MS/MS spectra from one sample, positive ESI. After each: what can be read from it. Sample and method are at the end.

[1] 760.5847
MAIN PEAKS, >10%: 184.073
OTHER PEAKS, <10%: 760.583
Likely formula C42H82NO8P ([M+H]+, ion C42H83NO8P+). Likely class: Glycerophospholipids.
Peak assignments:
  184.073: C5H15NO4P+
  760.583: C42H83NO8P+ (precursor)

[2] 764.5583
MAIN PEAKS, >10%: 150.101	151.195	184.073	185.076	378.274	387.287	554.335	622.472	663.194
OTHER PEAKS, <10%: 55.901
[M+H]+ of PC O-36:6, C44H78NO7P (rule-based lipid annotation). Sum composition; the individual chains are not resolved.
Peak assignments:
  184.073: C5H15NO4P+
  378.274: C19H41NO4P+
  387.287: C25H39O3+
  554.335: C30H51O7P+•
  622.472: C37H67O5P+•

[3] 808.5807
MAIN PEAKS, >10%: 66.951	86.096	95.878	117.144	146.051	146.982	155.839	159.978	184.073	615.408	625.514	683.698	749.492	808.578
Ion formula C44H84NNaO8P+; adduct and structure open. Another ion of the same compound would help confirm this.
Peak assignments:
  86.096: C5H12N+
  146.982: C2H5NaO4P+
  159.978: C4H3NO4P+
  808.578: C44H84NNaO8P+ (precursor)

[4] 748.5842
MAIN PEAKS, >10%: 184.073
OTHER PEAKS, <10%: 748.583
[M+H]+ of PC 33:0, C41H82NO8P.
Peak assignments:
  184.073: C5H15NO4P+
  748.583: C41H83NO8P+ (precursor)

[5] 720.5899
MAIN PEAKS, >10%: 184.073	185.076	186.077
[M+H]+ of PC O-32:0, C40H82NO7P.
Peak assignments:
  184.073: C5H15NO4P+

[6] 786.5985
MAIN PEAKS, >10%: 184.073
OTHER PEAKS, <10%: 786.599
Ion formula C44H85NO8P+; adduct and structure open. Likely class: Glycerophospholipids.
Peak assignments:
  184.073: C5H15NO4P+
  786.599: C44H85NO8P+ (precursor)

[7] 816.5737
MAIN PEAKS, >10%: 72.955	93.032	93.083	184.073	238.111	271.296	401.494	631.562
[M+H]+ of PS 38:2, C44H82NO10P (rule-based lipid annotation). Sum composition; the individual chains are not resolved.
Peak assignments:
  631.562: C41H75O4+

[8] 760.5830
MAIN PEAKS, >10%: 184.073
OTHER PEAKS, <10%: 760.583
Likely formula C42H82NO8P ([M+H]+, ion C42H83NO8P+).
Peak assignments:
  184.073: C5H15NO4P+
  760.583: C42H83NO8P+ (precursor)

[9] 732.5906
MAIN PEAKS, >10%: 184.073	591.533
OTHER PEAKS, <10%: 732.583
Level 3: PC O-33:1 | C41H82NO7P | [M+H]+. Only the total of carbons and double bonds is known.
Peak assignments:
  184.073: C5H15NO4P+
  591.533: C38H71O4+
  732.583: C41H83NO7P+ (precursor)

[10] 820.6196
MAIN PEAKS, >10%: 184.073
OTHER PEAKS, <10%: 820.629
ether phosphatidylcholine; PC O-40:6; C48H86NO7P; [M+H]+.
Peak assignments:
  184.073: C5H15NO4P+

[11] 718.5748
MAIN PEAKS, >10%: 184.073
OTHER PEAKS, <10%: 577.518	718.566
ether phosphatidylcholine; PC O-32:1; C40H80NO7P; [M+H]+.
Peak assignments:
  184.073: C5H15NO4P+
  577.518: C37H69O4+
  718.566: C40H81NO7P+ (precursor)

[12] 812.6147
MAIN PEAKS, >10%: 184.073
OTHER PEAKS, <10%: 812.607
Level 3: PC 38:3 | C46H86NO8P | [M+H]+. Sum composition; the individual chains are not resolved.
Peak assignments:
  184.073: C5H15NO4P+
  812.607: C46H87NO8P+ (precursor)

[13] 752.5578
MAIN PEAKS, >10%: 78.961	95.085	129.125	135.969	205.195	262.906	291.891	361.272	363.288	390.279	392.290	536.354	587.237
Likely formula C43H78NO7P ([M+H]+, ion C43H79NO7P+). Likely class: Glycerophospholipids.
Peak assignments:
  95.085: C7H11+
  205.195: C15H25+
  361.272: C23H37O3+
  363.288: C23H39O3+
  390.279: C27H36NO+
  392.290: C20H43NO4P+

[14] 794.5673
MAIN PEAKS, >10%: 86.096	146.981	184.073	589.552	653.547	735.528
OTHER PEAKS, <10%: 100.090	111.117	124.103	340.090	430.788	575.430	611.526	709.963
Ion formula C45H81NO8P+; adduct and structure open. Likely class: Glycerophospholipids.
Peak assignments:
  86.096: C5H12N+
  111.117: C8H15+
  184.073: C5H15NO4P+
  589.552: C39H73O3+
  653.547: C43H73O4+
  735.528: C43H76O7P+

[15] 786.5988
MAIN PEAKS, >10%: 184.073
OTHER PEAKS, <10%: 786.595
phosphatidylcholine; PC 36:2; C44H84NO8P; [M+H]+. Only the total of carbons and double bonds is known.
Peak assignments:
  184.073: C5H15NO4P+
  786.595: C44H85NO8P+ (precursor)

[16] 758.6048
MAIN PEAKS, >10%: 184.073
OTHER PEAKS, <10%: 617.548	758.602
Likely formula C43H84NO7P ([M+H]+, ion C43H85NO7P+). Likely class: Glycerophospholipids.
Peak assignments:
  184.073: C5H15NO4P+
  617.548: C40H73O4+
  758.602: C43H85NO7P+ (precursor)

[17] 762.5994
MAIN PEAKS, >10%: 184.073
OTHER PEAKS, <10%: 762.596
Likely formula C42H84NO8P ([M+H]+, ion C42H85NO8P+).
Peak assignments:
  184.073: C5H15NO4P+
  762.596: C42H85NO8P+ (precursor)

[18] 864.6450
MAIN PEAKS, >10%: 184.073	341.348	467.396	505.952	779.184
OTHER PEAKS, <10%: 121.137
PC 42:5, C50H90NO8P, [M+H]+; phosphatidylcholine by its class-specific fragments. Sum composition; the individual chains are not resolved.
Peak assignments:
  184.073: C5H15NO4P+

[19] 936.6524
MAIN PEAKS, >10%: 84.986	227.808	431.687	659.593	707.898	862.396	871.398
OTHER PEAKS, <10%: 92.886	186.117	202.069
PI 40:2, C49H91O13P, [M+NH4]+; phosphatidylinositol by its class-specific fragments.
Peak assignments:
  659.593: C43H79O4+

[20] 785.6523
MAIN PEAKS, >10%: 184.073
Lipid: SM 40:2;O2 (C45H89N2O6P, [M+H]+).
Peak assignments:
  184.073: C5H15NO4P+

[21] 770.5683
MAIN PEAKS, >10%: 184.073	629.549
Ion formula C43H81NO8P+; adduct and structure open. Likely class: Glycerophospholipids.
Peak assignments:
  184.073: C5H15NO4P+
  629.549: C41H73O4+

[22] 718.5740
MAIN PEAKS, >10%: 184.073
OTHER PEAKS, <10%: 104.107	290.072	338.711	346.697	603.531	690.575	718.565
[M+H]+ of PC O-32:1, C40H80NO7P (rule-based lipid annotation).
Peak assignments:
  104.107: C5H14NO+
  184.073: C5H15NO4P+
  603.531: C39H71O4+
  690.575: C39H81NO6P+
  718.565: C40H81NO7P+ (precursor)

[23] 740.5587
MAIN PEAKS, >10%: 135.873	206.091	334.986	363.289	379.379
Ion formula C42H79NO7P+; adduct and structure open. Likely class: Glycerophospholipids.
Peak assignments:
  363.289: C23H39O3+

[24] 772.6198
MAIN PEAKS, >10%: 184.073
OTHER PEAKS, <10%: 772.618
Likely formula C44H86NO7P ([M+H]+, ion C44H87NO7P+). Likely class: Glycerophospholipids.
Peak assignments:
  184.073: C5H15NO4P+
  772.618: C44H87NO7P+ (precursor)

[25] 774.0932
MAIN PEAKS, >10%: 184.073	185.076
Unassigned.

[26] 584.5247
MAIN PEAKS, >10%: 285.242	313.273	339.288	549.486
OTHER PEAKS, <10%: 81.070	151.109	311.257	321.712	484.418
Level 3: DG 14:0_18:1 | C35H66O5 | [M+NH4]+. Double-bond positions are not determined.
Peak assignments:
  81.070: C6H9+
  285.242: C17H33O3+
  311.257: C19H35O3+
  313.273: C19H37O3+
  339.288: C21H39O3+
  549.486: C35H65O4+

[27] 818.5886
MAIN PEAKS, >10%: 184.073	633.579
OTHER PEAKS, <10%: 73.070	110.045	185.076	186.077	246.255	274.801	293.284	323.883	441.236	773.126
Fragments are those of a phosphatidylserine. Mass fits PS 38:1, C44H84NO10P, as [M+H]+.
Peak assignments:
  110.045: C2H8NO4+
  293.284: C20H37O+
  633.579: C41H77O4+

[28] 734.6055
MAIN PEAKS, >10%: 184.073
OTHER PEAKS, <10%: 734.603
Likely formula C41H84NO7P ([M+H]+, ion C41H85NO7P+).
Peak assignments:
  184.073: C5H15NO4P+
  734.603: C41H85NO7P+ (precursor)

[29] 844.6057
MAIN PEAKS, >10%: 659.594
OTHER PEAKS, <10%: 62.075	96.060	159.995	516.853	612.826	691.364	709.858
Fragments are those of a phosphatidylserine. Mass fits PS 40:2, C46H86NO10P, as [M+H]+. Sum composition; the individual chains are not resolved.
Peak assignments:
  659.594: C43H79O4+

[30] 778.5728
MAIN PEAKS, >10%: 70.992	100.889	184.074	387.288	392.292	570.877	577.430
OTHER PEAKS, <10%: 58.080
Ion formula C45H81NO7P+; adduct and structure open.
Peak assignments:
  184.074: C5H15NO4P+
  387.288: C25H39O3+

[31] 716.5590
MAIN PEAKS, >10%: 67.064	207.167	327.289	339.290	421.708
Ion formula C40H79NO7P+; adduct and structure open. Likely class: Glycerophospholipids.
Peak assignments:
  327.289: C20H39O3+
  339.290: C24H37N+•

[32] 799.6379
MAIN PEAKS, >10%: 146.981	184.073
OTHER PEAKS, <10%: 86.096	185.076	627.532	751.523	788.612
Unknown.

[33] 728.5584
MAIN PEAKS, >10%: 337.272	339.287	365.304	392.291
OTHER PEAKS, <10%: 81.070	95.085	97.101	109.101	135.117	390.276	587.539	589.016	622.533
Likely formula C41H78NO7P ([M+H]+, ion C41H79NO7P+). Likely class: Glycerophospholipids.
Peak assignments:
  81.070: C6H9+
  95.085: C7H11+
  97.101: C7H13+
  109.101: C8H13+
  135.117: C10H15+
  337.272: C21H37O3+
  339.287: C21H39O3+
  365.304: C23H41O3+
  390.276: C20H41NO4P+
  392.291: C20H43NO4P+
  587.539: C39H71O3+

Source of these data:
Organism: Homo sapiens
MS platform: Thermo Q Exactive Orbitrap
Genotype: THEM6 overexpression
Strain: CWR22res
Extract: butanol-methanol 1:1
Material: prostate cancer cells
Sample metadata: chromatography: Reversed phase; Acquity CSH C18 (100 x 2.1mm, 1.7um); condition: CWR22res_T6_OE
Data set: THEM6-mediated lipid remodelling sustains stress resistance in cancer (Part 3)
